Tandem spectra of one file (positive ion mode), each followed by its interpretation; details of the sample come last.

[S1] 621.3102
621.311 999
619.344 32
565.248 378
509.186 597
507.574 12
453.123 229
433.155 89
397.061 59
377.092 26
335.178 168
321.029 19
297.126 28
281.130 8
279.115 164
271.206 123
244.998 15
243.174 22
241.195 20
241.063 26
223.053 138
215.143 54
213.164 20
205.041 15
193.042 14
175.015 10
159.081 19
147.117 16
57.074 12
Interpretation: Ion C33H51O7P2+, likely [M+H]+ of C33H50O7P2; structure open. Class: Benzene and substituted derivatives. (p = 0.95). RT = 4.7 min.
Structure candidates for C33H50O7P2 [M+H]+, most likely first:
0.30 CC(C)(C)c1ccc(OP2OCC3(CO2)COP(=O)(Oc2ccc(C(C)(C)C)cc2C(C)(C)C)OC3)c(C(C)(C)C)c1
0.04 CC(C)(C)c1ccc(OP2(=O)OCC3(CO2)COP(=O)(c2ccc(C(C)(C)C)cc2C(C)(C)C)OC3)c(C(C)(C)C)c1 (in silico)
0.66 other
Peak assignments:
621.311 C33H51O7P2+ (precursor)
565.248 C29H43O7P2+ (C4H8 lost)
509.186 C25H35O7P2+ (C8H16 lost)
453.123 C21H27O7P2+ (C12H24 lost)
433.155 C19H31O7P2+ (C14H20 lost)
397.061 C17H19O7P2+
377.092 C15H23O7P2+
271.206 C19H27O+
241.063 C11H14O4P+
223.053 C11H12O3P+
215.143 C15H19O+

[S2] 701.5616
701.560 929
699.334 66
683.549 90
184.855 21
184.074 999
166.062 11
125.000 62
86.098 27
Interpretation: sphingomyelin; SM 34:2;O2; C39H77N2O6P; [M+H]+. RT = 5.2 min.
Peak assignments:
701.560 C39H78N2O6P+ (precursor)
683.549 C39H76N2O5P+ (H2O lost)
184.074 C5H15NO4P+
125.000 C2H6O4P+

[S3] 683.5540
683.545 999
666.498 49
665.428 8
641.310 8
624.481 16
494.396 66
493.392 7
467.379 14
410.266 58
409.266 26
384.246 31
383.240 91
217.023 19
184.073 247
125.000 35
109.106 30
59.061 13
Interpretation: No confident match or formula. RT = 5.0 min

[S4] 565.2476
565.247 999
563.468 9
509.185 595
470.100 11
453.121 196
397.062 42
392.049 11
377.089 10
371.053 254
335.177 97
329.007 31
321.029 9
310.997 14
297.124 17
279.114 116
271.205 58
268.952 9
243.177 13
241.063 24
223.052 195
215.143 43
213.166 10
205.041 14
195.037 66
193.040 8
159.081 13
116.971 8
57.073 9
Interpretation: Not annotated. RT = 4.7 min

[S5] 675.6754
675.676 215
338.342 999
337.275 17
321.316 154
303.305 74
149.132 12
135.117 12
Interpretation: The ion is C44H87N2O2+. Class: Fatty Acyls. (p = 0.98). RT = 4.5 min.
Peak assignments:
675.676 C44H87N2O2+ (precursor)
338.342 C22H44NO+
321.316 C22H41O+
303.305 C22H39+

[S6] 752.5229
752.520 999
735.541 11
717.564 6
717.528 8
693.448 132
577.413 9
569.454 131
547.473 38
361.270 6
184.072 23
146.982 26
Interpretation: Ion C40H76NNaO8P+, likely [M+Na]+ of C40H76NO8P; structure open. (p = 0.97). RT = 5.6 min.
Peak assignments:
752.520 C40H76NNaO8P+ (precursor)
693.448 C37H67NaO8P+ (C3H9N lost)
361.270 C21H38NaO3+
146.982 C2H5NaO4P+

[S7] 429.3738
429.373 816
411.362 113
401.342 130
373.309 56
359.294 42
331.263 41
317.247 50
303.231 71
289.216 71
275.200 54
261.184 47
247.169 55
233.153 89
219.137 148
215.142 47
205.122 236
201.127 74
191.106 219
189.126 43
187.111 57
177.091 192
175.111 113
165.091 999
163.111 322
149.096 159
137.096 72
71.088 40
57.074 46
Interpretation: The ion is C29H49O2+. (p = 0.99). RT = 5.4 min.
Peak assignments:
429.373 C29H49O2+ (precursor)
411.362 C29H47O+ (H2O lost)
401.342 C27H45O2+ (C2H4 lost)
373.309 C25H41O2+ (C4H8 lost)
359.294 C24H39O2+ (C5H10 lost)
331.263 C22H35O2+ (C7H14 lost)
317.247 C21H33O2+ (C8H16 lost)
303.231 C20H31O2+ (C9H18 lost)
289.216 C19H29O2+ (C10H20 lost)
275.200 C18H27O2+ (C11H22 lost)
261.184 C17H25O2+ (C12H24 lost)
247.169 C16H23O2+ (C13H26 lost)
233.153 C15H21O2+ (C14H28 lost)
219.137 C14H19O2+
215.142 C15H19O+
205.122 C13H17O2+
201.127 C14H17O+
191.106 C12H15O2+
189.126 C13H17O+
187.111 C13H15O+
177.091 C11H13O2+
175.111 C12H15O+
165.091 C10H13O2+
163.111 C11H15O+
149.096 C10H13O+
137.096 C9H13O+

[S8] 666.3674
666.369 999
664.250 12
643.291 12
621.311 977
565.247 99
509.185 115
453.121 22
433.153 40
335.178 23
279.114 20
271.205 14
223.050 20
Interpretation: No annotation. RT = 4.7 min

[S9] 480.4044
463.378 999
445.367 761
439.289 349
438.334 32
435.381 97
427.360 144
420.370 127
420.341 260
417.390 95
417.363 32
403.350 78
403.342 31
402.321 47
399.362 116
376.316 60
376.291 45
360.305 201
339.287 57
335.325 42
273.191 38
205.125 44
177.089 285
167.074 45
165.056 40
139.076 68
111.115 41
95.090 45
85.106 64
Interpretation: Ion C29H54NO4+, likely [M+NH4]+ of C29H50O4; structure open. (p = 0.91). RT = 4.5 min.
Structure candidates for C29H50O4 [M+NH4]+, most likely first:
0.16 CC1=C(CCC(C)(O)CCCC(C)CCCC(C)CCCC(C)C)C(=O)C2(C)OC2(C)C1=O
0.15 Alpha-Tocospiro A, CC(=O)C1(O)C(C)=C(C)C(=O)C12CCC(C)(CCCC(C)CCCC(C)CCCC(C)C)O2
0.10 CC1=C(C)C(=O)C2(CCC(C)(O)CCCC(C)CCCC(C)CCCC(C)C)OC2(C)C1=O
0.07 CC1=C2CCC(C)(CCCC(C)CCCC(C)CCCC(C)C)OC23OC3(C)C(C)(O)C1=O
0.05 CC(=O)C12OC(C)(CCCC(C)CCCC(C)CCCC(C)C)CCC1(O)C(=O)C(C)=C2C
0.47 other
Peak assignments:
463.378 C29H51O4+ (NH3 lost)
445.367 C29H49O3+ (H2O + NH3 lost)
435.381 C28H51O3+ (CH3NO lost)
427.360 C29H47O2+ (2 H2O + NH3 lost)
399.362 C28H47O+ (CH7NO3 lost)
360.305 C24H40O2+•
339.287 C21H39O3+ (C8H15NO lost)
139.076 C8H11O2+

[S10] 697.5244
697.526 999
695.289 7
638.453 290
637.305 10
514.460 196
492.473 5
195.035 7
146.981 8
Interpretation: Lipid SM 32:1;O2 (C37H75N2O6P, [M+Na]+); chains and positions are not fixed. (p = 0.96). RT = 5.1 min.
Peak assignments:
697.526 C37H75N2NaO6P+ (precursor)
638.453 C34H66NNaO6P+ (C3H9N lost)

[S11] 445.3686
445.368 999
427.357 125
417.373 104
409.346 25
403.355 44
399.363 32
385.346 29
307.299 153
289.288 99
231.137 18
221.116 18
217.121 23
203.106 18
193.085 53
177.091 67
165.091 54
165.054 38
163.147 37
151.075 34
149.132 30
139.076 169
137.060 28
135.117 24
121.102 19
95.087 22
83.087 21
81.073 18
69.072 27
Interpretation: The ion is C29H49O3+. (p = 0.98). RT = 5.0 min.
Peak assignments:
445.368 C29H49O3+ (precursor)
427.357 C29H47O2+ (H2O lost)
417.373 C28H49O2+ (CO lost)
409.346 C29H45O+ (2 H2O lost)
403.355 C27H47O2+ (C2H2O lost)
399.363 C28H47O+ (CH2O2 lost)
385.346 C27H45O+ (C2H4O2 lost)
307.299 C21H39O+ (C8H10O2 lost)
289.288 C21H37+ (C8H12O3 lost)
231.137 C15H19O2+
221.116 C13H17O3+
217.121 C14H17O2+
203.106 C13H15O2+
193.085 C11H13O3+
177.091 C11H13O2+
165.091 C10H13O2+
165.054 C9H9O3+
163.147 C12H19+
151.075 C9H11O2+
149.132 C11H17+
139.076 C8H11O2+
137.060 C8H9O2+
135.117 C10H15+
121.102 C9H13+

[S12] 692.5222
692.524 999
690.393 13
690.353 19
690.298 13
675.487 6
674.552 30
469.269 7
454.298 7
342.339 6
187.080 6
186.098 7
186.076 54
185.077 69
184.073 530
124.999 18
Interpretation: Level 3: PC 29:0 | C37H74NO8P | [M+H]+. RT = 5.5 min.
Peak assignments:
692.524 C37H75NO8P+ (precursor)
184.073 C5H15NO4P+

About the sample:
Organism: Rattus norvegicus
Method: QTOF positive mode
Material: mammary gland fat pad
Data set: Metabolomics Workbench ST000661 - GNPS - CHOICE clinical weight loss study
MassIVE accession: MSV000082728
